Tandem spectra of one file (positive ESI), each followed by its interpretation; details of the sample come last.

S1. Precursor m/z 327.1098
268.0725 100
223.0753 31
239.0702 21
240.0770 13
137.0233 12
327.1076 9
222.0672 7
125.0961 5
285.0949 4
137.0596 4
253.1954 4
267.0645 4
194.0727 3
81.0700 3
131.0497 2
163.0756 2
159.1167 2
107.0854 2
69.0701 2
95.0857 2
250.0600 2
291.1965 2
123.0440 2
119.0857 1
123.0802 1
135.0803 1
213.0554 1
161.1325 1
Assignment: Unassigned. Retention 3.7 min.

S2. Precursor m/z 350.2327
350.2330 100 C20H32NO4+ precursor
332.2221 43 C20H30NO3+ (loss of H2O)
314.2117 9 C20H28NO2+ (loss of 2 H2O)
286.2152 2
332.1880 2
186.1051 2
315.3894 2
102.9390 1
121.8717 1
Assignment: Ion C20H32NO4+, likely [M+H]+ of C20H31NO4; structure open. Estimated probability 0.92. Retention 3.7 min.
Candidates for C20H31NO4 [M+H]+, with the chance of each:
- CC12CC3(CCC4C(C)(C(=O)O)CCCC4(C)C3CC1O)CC(=O)N2, p=0.10
- other, p=0.90

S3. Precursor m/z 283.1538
163.1116 100 C11H15O+
227.1277 93 C12H19O4+ (loss of C3H4O)
135.1167 61 C10H15+
145.1011 32 C11H13+
283.1522 31 C15H23O5+ precursor
95.0855 28 C7H11+
151.0626 23
107.0491 20 C7H7O+
181.1220 19 C11H17O2+
107.0854 19 C8H11+
93.0700 18 C7H9+
121.1012 17
193.0731 15
137.0235 11 C7H5O3+
119.0854 11 C9H11+
79.0542 10 C6H7+
178.0497 10
81.0700 9 C6H9+
83.0855 9 C6H11+
254.0801 8
57.0340 8 C3H5O+
238.0866 8
121.0281 8 C7H5O2+
136.0517 7
99.0441 7 C5H7O2+
146.0598 7
123.0437 6 C7H7O2+
95.0491 6 C6H7O+
Assignment: Ion formula C15H23O5+; adduct and structure open. Estimated probability 1.00. Retention 3.7 min.

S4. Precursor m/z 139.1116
139.1117 100 C9H15O+ precursor
93.0699 49 C7H9+ (loss of C2H6O)
69.0702 45 C5H9+ (loss of C4H6O)
95.0855 44 C7H11+ (loss of C2H4O)
121.1011 43
81.0700 37 C6H9+ (loss of C3H6O)
83.0492 23 C5H7O+ (loss of C4H8)
97.0648 22 C6H9O+ (loss of C3H6)
55.0547 17 C4H7+ (loss of C5H8O)
79.0544 17 C6H7+ (loss of C3H8O)
67.0546 14 C5H7+ (loss of C4H8O)
56.9653 9
97.1011 8 C7H13+ (loss of C2H2O)
69.0338 5 C4H5O+ (loss of C5H10)
55.0183 5 C3H3O+ (loss of C6H12)
111.1167 5 C8H15+ (loss of CO)
57.0340 4 C3H5O+ (loss of C6H10)
121.0648 4
83.0855 3 C6H11+ (loss of C3H4O)
95.0490 3 C6H7O+ (loss of C3H8)
71.0494 3 C4H7O+ (loss of C5H8)
91.0541 3 C7H7+ (loss of C2H8O)
111.0805 2
103.0541 1
74.0966 1
111.0440 1
113.9639 1
57.0702 1
Assignment: Ion formula C9H15O+; adduct and structure open. Estimated probability 1.00. Retention 3.7 min.

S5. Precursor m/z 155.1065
95.0855 100 C7H11+ (loss of C2H4O2)
67.0545 94 C5H7+ (loss of C4H8O2)
109.1011 94 C8H13+ (loss of CH2O2)
113.9636 83
95.0491 52 C6H7O+ (loss of C3H8O)
72.9374 50
140.0468 49
71.0494 40 C4H7O+ (loss of C5H8O)
155.1063 37 C9H15O2+ precursor
131.9741 37
71.0858 35 C5H11+ (loss of C4H4O2)
85.0285 27 C4H5O2+ (loss of C5H10)
55.0547 24 C4H7+
90.9477 23
97.0648 22 C6H9O+ (loss of C3H6O)
137.0960 21 C9H13O+ (loss of H2O)
81.0701 21 C6H9+ (loss of C3H6O2)
99.0440 21 C5H7O2+ (loss of C4H8)
93.0699 21 C7H9+ (loss of C2H6O2)
123.0439 17
99.0803 16 C6H11O+ (loss of C3H4O)
69.0702 15 C5H9+ (loss of C4H6O2)
127.1115 13 C8H15O+ (loss of CO)
81.0336 13 C5H5O+ (loss of C4H10O)
119.0857 12 C9H11+ (loss of 2 H2O)
109.0648 11 C7H9O+ (loss of C2H6O)
91.0544 10 C7H7+ (loss of C2H8O2)
79.0543 9 C6H7+ (loss of C3H8O2)
Assignment: Ion formula C9H15O2+; adduct and structure open. Estimated probability 1.00. Retention 3.8 min.
Candidates, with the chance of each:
- 5-pentyl-3H-furan-2-one, CCCCCC1=CCC(=O)O1 as [M+H]+, p=0.10
- 4-oxononanoic acid, CCCCCC(=O)CCC(=O)O as [M+H-H2O]+, p=0.06
- other, p=0.84

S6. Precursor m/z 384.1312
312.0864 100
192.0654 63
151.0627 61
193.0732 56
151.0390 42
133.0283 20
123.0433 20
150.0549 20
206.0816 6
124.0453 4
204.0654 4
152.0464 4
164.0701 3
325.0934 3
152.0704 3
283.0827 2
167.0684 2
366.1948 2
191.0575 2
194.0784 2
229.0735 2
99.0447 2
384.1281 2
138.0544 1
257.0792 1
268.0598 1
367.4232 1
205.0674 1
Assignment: No confident match or formula. Retention 3.8 min.

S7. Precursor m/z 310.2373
310.2375 100 C18H32NO3+ precursor
292.2269 51 C18H30NO2+ (loss of H2O)
138.1276 11
292.1974 3
68.0498 3
264.2318 2 C17H30NO+ (loss of CH2O2)
109.1013 2 C8H13+
274.2164 2 C18H28NO+ (loss of 2 H2O)
67.0542 2
151.0623 1
150.1273 1 C10H16N+
179.1065 1
193.0726 1
95.0850 1 C7H11+
81.0696 1 C6H9+
125.0958 1 C8H13O+
83.0852 1 C6H11+
140.1431 1
192.0656 1
123.0433 1
71.0856 1
55.0544 1
133.1005 1 C10H13+
97.1008 1 C7H13+
194.1531 1
274.1898 1
246.2208 1 C17H28N+ (loss of CH2O2 + H2O)
109.0644 1
Assignment: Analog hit: FA 18:3;O2 | [M+H]+ | delta -0.9840 | +HN -O. Likely C18H31NO3, observed as [M+H]+. The scaffold is a hypothesis. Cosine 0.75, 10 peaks. Retention 3.8 min.

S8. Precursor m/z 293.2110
293.2111 100 C18H29O3+ precursor
275.2003 44 C18H27O2+ (loss of H2O)
95.0491 36 C6H7O+
151.1116 34 C10H15O+
95.0855 27 C7H11+
149.0961 26 C10H13O+
81.0700 26 C6H9+
107.0855 25 C8H11+
137.0961 25 C9H13O+
163.1116 24 C11H15O+
93.0699 22 C7H9+
125.0960 20 C8H13O+
123.0805 20 C8H11O+
67.0546 18 C5H7+
165.1274 17 C11H17O+
121.1010 17
109.1012 17 C8H13+
119.0854 17 C9H11+
105.0699 16 C8H9+
133.1011 15 C10H13+
85.0649 15 C5H9O+
83.0857 14 C6H11+
177.1271 14 C12H17O+
145.1012 14 C11H13+
99.0804 14 C6H11O+
55.0547 14 C4H7+
159.1168 13 C12H15+
79.0544 13 C6H7+
Assignment: Ion formula C18H29O3+; adduct and structure open. Estimated probability 1.00. Retention 3.8 min.

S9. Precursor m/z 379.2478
325.2161 100 C22H29O2+ (loss of 3 H2O)
251.1793 73 C19H23+
379.2491 37 C22H35O5+ precursor
343.2263 34 C22H31O3+ (loss of 2 H2O)
269.1898 34 C19H25O+
157.1011 33 C12H13+
159.1167 27 C12H15+
121.1011 27
107.0855 25 C8H11+
171.1169 25 C13H15+
297.2208 24 C21H29O+ (loss of CH6O4)
145.1011 24 C11H13+
81.0700 21 C6H9+
133.1012 21 C10H13+
131.0855 17 C10H11+
119.0855 17 C9H11+
97.0647 16 C6H9O+
147.1167 16 C11H15+
105.0698 16 C8H9+
173.1326 15 C13H17+
279.2111 15 C21H27+
143.0856 12 C11H11+
95.0854 12 C7H11+
93.0700 12 C7H9+
211.1481 11
167.1067 10 C10H15O2+
252.1864 10
307.2051 10 C22H27O+ (loss of H8O4)
Assignment: Ion C22H35O5+, likely [M+H]+ of C22H34O5; structure open. Estimated probability 0.91. Retention 3.9 min.

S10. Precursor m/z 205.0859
145.0647 100 C10H9O+ (loss of C2H4O2)
173.0597 79 C11H9O2+ (loss of CH4O)
117.0698 42 C9H9+ (loss of C3H4O3)
205.0859 22 C12H13O3+ precursor
115.0542 12 C9H7+ (loss of C3H6O3)
155.0604 11
190.0625 8
161.0596 7 C10H9O2+ (loss of C2H4O)
145.1010 7
187.1112 5
159.1168 4
163.1119 3
131.0857 3 C10H11+ (loss of C2H2O3)
91.0541 3 C7H7+
184.0933 3
105.0699 3 C8H9+
159.0804 2
147.1168 2
121.1013 2
103.0539 2 C8H7+
129.0701 2 C10H9+ (loss of C2H4O3)
130.0412 2
121.0648 2 C8H9O+ (loss of C4H4O2)
147.0805 2 C10H11O+ (loss of C2H2O2)
107.0490 2 C7H7O+ (loss of C5H6O2)
95.0491 2 C6H7O+
135.0806 2 C9H11O+ (loss of C3H2O2)
79.0545 2 C6H7+
Assignment: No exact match. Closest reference: Sinapyl alcohol, COc1cc(C=CCO)cc(OC)c1O ([M+H-H2O]+ 193.0859), shifted by +12.0000 (+C). That gives C12H13O3+. Treat the relationship as a lead only. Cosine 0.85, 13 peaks. Retention 3.9 min.

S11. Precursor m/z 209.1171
135.1167 100 C10H15+ (loss of C2H2O3)
95.0854 93 C7H11+
163.1116 92 C11H15O+ (loss of CH2O2)
93.0698 82 C7H9+
145.1010 71 C11H13+ (loss of CH2O2 + H2O)
107.0854 71 C8H11+
79.0543 48 C6H7+
81.0700 44 C6H9+
121.1011 34
67.0545 27 C5H7+
119.0854 25 C9H11+ (loss of C3H6O3)
107.0490 24 C7H7O+
83.0856 23 C6H11+
125.0596 23 C7H9O2+ (loss of C5H8O)
209.1169 22 C12H17O3+ precursor
117.0697 21 C9H9+ (loss of C3H8O3)
95.0490 20 C6H7O+
55.0547 19 C4H7+
121.0647 16 C8H9O+ (loss of C4H8O2)
105.0698 16 C8H9+
123.0803 16 C8H11O+ (loss of C4H6O2)
69.0701 15 C5H9+
99.0439 15 C5H7O2+
69.0338 14 C4H5O+
133.1010 13 C10H13+ (loss of C2H4O3)
97.0647 13 C6H9O+
91.0542 12 C7H7+
151.1115 12 C10H15O+ (loss of C2H2O2)
Assignment: Ion formula C12H17O3+; adduct and structure open. Estimated probability 1.00. Retention 3.9 min.

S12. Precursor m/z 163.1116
163.1116 100 C11H15O+ precursor
145.1010 62 C11H13+ (loss of H2O)
93.0698 51 C7H9+ (loss of C4H6O)
107.0854 44 C8H11+ (loss of C3H4O)
135.1167 35 C10H15+ (loss of CO)
79.0543 33 C6H7+ (loss of C5H8O)
117.0698 30 C9H9+ (loss of C2H6O)
105.0334 25
105.0698 21 C8H9+ (loss of C3H6O)
119.0854 18 C9H11+ (loss of C2H4O)
95.0854 17 C7H11+ (loss of C4H4O)
107.0490 17 C7H7O+ (loss of C4H8)
81.0700 16 C6H9+ (loss of C5H6O)
121.0647 15 C8H9O+ (loss of C3H6)
91.0542 15 C7H7+ (loss of C4H8O)
55.0183 14 C3H3O+
67.0545 14 C5H7+ (loss of C6H8O)
121.1010 11
95.0490 11 C6H7O+ (loss of C5H8)
135.0804 8 C9H11O+ (loss of C2H4)
130.0776 7 C10H10+•
69.0701 7 C5H9+ (loss of C6H6O)
57.0339 6 C3H5O+
133.1010 5 C10H13+ (loss of CH2O)
69.0338 4 C4H5O+ (loss of C7H10)
55.0547 4 C4H7+
83.0492 4 C5H7O+ (loss of C6H8)
81.0336 4 C5H5O+ (loss of C6H10)
Assignment: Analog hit: Dihydrojasmonic Acid | CCCCCC1C(=O)CCC1CC(=O)O | [M+H-2H2O]+ | delta -14.0157 | -CH2. That gives C11H15O+. The scaffold is a hypothesis. Possibly an in-source product of S11. Retention 3.9 min.

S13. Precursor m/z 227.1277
163.1116 100 C11H15O+ (loss of CH2O2 + H2O)
227.1273 98 C12H19O4+ precursor
135.1169 59 C10H15+ (loss of C2H4O4)
95.0854 32 C7H11+
145.1013 28 C11H13+ (loss of CH6O4)
93.0697 27 C7H9+
125.0963 25 C8H13O+
107.0855 23 C8H11+
109.1012 20 C8H13+
81.0701 20 C6H9+
121.1015 15
79.0547 15 C6H7+
67.0547 14 C5H7+
97.1015 13 C7H13+
181.1222 12 C11H17O2+ (loss of CH2O2)
119.0858 11 C9H11+
97.0651 10 C6H9O+
189.1126 10 C9H17O4+ (loss of C3H2)
209.1180 10 C12H17O3+ (loss of H2O)
151.1115 10 C10H15O+ (loss of C2H4O3)
83.0859 9 C6H11+
71.0496 9 C4H7O+
133.1014 9 C10H13+ (loss of C2H6O4)
121.0651 9 C8H9O+
209.1548 9
55.0548 8 C4H7+
99.0440 8 C5H7O2+
117.0699 8 C9H9+
Assignment: Ion formula C12H19O4+; adduct and structure open. Possibly formed in the source. Estimated probability 1.00. Retention 3.9 min.

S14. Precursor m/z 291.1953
291.1953 100 C18H27O3+ precursor
273.1840 39 C18H25O2+ (loss of H2O)
205.1222 27 C13H17O2+ (loss of C5H10O)
107.0854 21 C8H11+
95.0855 20 C7H11+
163.1116 19 C11H15O+
93.0698 19 C7H9+
149.0959 19 C10H13O+
187.1116 18 C13H15O+
135.0803 17 C9H11O+
81.0699 17 C6H9+
123.0804 16 C8H11O+
109.0647 15 C7H9O+
145.1010 15 C11H13+
125.0958 15 C8H13O+
107.0492 14
119.0855 14 C9H11+
137.0961 13 C9H13O+
147.1170 13 C11H15+
131.0855 13 C10H11+
147.0800 13 C10H11O+
71.0495 13
161.0961 12 C11H13O+
121.1010 12
175.1116 11 C12H15O+
105.0698 11 C8H9+
79.0542 11 C6H7+
121.0646 11 C8H9O+
Assignment: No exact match. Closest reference: Isopetasol, CC(C)=C1CC2(C)C(=CC1=O)CCC(O)C2C ([M+H]+ 235.1693), shifted by +56.0262 (+C3H4O). Formula C18H26O3, [M+H]+. Treat the relationship as a lead only. Retention 3.9 min.

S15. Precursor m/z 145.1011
145.1011 100 C11H13+ precursor
117.0698 35 C9H9+ (loss of C2H4)
122.0191 19
105.0698 14 C8H9+ (loss of C3H4)
130.0777 11 C10H10+•
91.0542 7 C7H7+ (loss of C4H6)
143.0854 5
121.9660 5
115.0541 2 C9H7+ (loss of C2H6)
116.0621 2
97.0076 2
129.0696 1
103.0541 1
67.0546 1
62.9294 1
81.0699 1
128.0620 1
79.0544 1
104.0086 1
56.9653 1
Assignment: Ion formula C11H13+; adduct and structure open. Estimated probability 1.00. Retention 3.9 min.
Candidates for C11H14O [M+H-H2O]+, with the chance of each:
- 4-methyl-1,2,3,4-tetrahydronaphthalen-1-ol, CC1CCC(O)c2ccccc21, p=0.04
- 1-methyl-3,4-dihydro-2H-naphthalen-1-ol, CC1(O)CCCc2ccccc21, p=0.04
- 2,2-dimethyl-1,3-dihydroinden-1-ol, CC1(C)Cc2ccccc2C1O, p=0.03
- other, p=0.89

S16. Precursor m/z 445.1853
123.0440 100 C7H7O2+
275.1279 59 C16H19O4+
147.0440 29 C9H7O2+
165.0547 23 C9H9O3+
151.0388 20 C8H7O3+
163.0390 19 C9H7O3+
303.0865 14 C16H15O6+
247.1331 14 C15H19O3+
427.1742 11 C24H27O7+ (loss of H2O)
287.1277 9 C17H19O4+
409.1652 8 C24H25O6+ (loss of 2 H2O)
293.1372 7 C16H21O5+
139.0386 7 C7H7O3+
285.0765 7 C16H13O5+
125.0962 5 C8H13O+
161.0592 5 C10H9O2+
137.0963 5 C9H13O+
95.0492 5 C6H7O+
95.0856 5 C7H11+
153.0545 5 C8H9O3+
259.1340 5
109.0647 4 C7H9O+
119.0491 4 C8H7O+
70.0656 4
233.1174 4
84.0805 4
151.0630 4
179.1060 4
Assignment: Ion formula C24H29O8+; adduct and structure open. Estimated probability 0.98. Retention 3.9 min.

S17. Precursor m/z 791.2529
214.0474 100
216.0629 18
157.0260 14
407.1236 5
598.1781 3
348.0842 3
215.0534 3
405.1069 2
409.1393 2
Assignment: Unassigned. Retention 4.0 min.

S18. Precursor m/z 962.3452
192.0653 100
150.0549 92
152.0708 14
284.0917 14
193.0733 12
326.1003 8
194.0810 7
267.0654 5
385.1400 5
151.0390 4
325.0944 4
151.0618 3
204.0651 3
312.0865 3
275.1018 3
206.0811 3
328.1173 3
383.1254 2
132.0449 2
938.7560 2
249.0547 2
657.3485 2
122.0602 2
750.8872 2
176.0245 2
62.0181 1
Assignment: No annotation. Retention 4.0 min.

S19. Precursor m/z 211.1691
107.0854 100 C8H11+
105.0698 52 C8H9+
71.0494 47 C4H7O+
153.0909 47 C9H13O2+ (loss of C4H10)
175.1479 38 C13H19+ (loss of 2 H2O)
135.1166 30 C10H15+ (loss of C3H8O2)
133.1011 28 C10H13+ (loss of C3H10O2)
81.0336 27 C5H5O+
193.1220 25
119.0854 24
193.1585 23 C13H21O+ (loss of H2O)
81.0700 22 C6H9+
99.0440 20 C5H7O2+
95.0854 19 C7H11+
125.0960 17 C8H13O+ (loss of C5H10O)
109.0647 16 C7H9O+
83.0856 16 C6H11+
93.0698 15 C7H9+
95.0491 13 C6H7O+
83.0492 13 C5H7O+
147.1168 12 C11H15+ (loss of C2H8O2)
79.0543 11 C6H7+
175.1119 11
109.1012 11 C8H13+
91.0542 10 C7H7+
67.0545 9 C5H7+
123.1167 9 C9H15+ (loss of C4H8O2)
111.0805 9 C7H11O+
Assignment: Ion C13H23O2+, likely [M+H]+ of C13H22O2; structure open. Estimated probability 0.90. Retention 4.0 min.
Candidates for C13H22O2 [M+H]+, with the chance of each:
- CC(=O)CCC=C(C)CCC(=O)C(C)C (in silico), p=0.09
- C=C1CCC(O)C(C)(C)C1CCC(C)=O, p=0.07
- 4-(4-hydroxy-2,6,6-trimethylcyclohexen-1-yl)butan-2-one, CC(=O)CCC1=C(C)CC(O)CC1(C)C, p=0.04
- other, p=0.80

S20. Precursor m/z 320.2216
320.2220 100 C19H30NO3+ precursor
133.0647 33 C9H9O+
147.0803 15 C10H11O+
302.1754 10
274.1808 7 C17H24NO2+ (loss of C2H6O)
121.0649 7 C8H9O+
150.0911 5 C9H12NO+
302.2081 4
257.1534 4 C17H21O2+ (loss of C2H9NO)
157.0639 4 C11H9O+
145.0647 4 C10H9O+
176.0709 3 C10H10NO2+
161.0954 3 C11H13O+
148.0751 3 C9H10NO+
137.0958 3 C9H13O+
81.0705 3 C6H9+
123.0413 3
64.9796 2
Assignment: Ion formula C19H30NO3+; adduct and structure open. Estimated probability 0.99. Retention 4.0 min.
Candidates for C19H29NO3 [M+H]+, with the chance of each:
- CCCCCC=CCCCNC(Cc1ccc(O)cc1)C(=O)O, p=0.15
- other, p=0.85

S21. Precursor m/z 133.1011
105.0698 100 C8H9+ (loss of C2H4)
133.1011 87 C10H13+ precursor
91.0542 31 C7H7+ (loss of C3H6)
131.0855 5
55.0547 4
79.0544 3
67.0545 2
105.0336 2
93.0699 1
Assignment: Ion formula C10H13+; adduct and structure open. Possibly formed in the source. Estimated probability 1.00. Retention 4.0 min.

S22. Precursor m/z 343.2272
251.1794 100 C19H23+ (loss of C3H8O3)
325.2165 99 C22H29O2+ (loss of H2O)
157.1012 45 C12H13+
343.2276 44 C22H31O3+ precursor
145.1010 41 C11H13+
159.1169 40 C12H15+
181.0495 38
81.0700 28 C6H9+
131.0853 26 C10H11+
147.1168 25 C11H15+
171.1161 24 C13H15+
107.0855 24 C8H11+
121.1012 23
105.0697 23 C8H9+
133.1010 23 C10H13+
143.0856 22 C11H11+
119.0853 20 C9H11+
95.0855 19 C7H11+
93.0699 18 C7H9+
252.1874 17 C19H24+•
223.1484 15 C17H19+
164.0702 14
257.0810 13
67.0546 13 C5H7+
155.0857 13 C12H11+
206.0824 13
109.1014 13 C8H13+
297.2192 12
Assignment: Ion formula C22H31O3+; adduct and structure open. Estimated probability 1.00. Retention 4.0 min.

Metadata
Source given for the study: environmental samples
Acquired on: Q Exactive
Study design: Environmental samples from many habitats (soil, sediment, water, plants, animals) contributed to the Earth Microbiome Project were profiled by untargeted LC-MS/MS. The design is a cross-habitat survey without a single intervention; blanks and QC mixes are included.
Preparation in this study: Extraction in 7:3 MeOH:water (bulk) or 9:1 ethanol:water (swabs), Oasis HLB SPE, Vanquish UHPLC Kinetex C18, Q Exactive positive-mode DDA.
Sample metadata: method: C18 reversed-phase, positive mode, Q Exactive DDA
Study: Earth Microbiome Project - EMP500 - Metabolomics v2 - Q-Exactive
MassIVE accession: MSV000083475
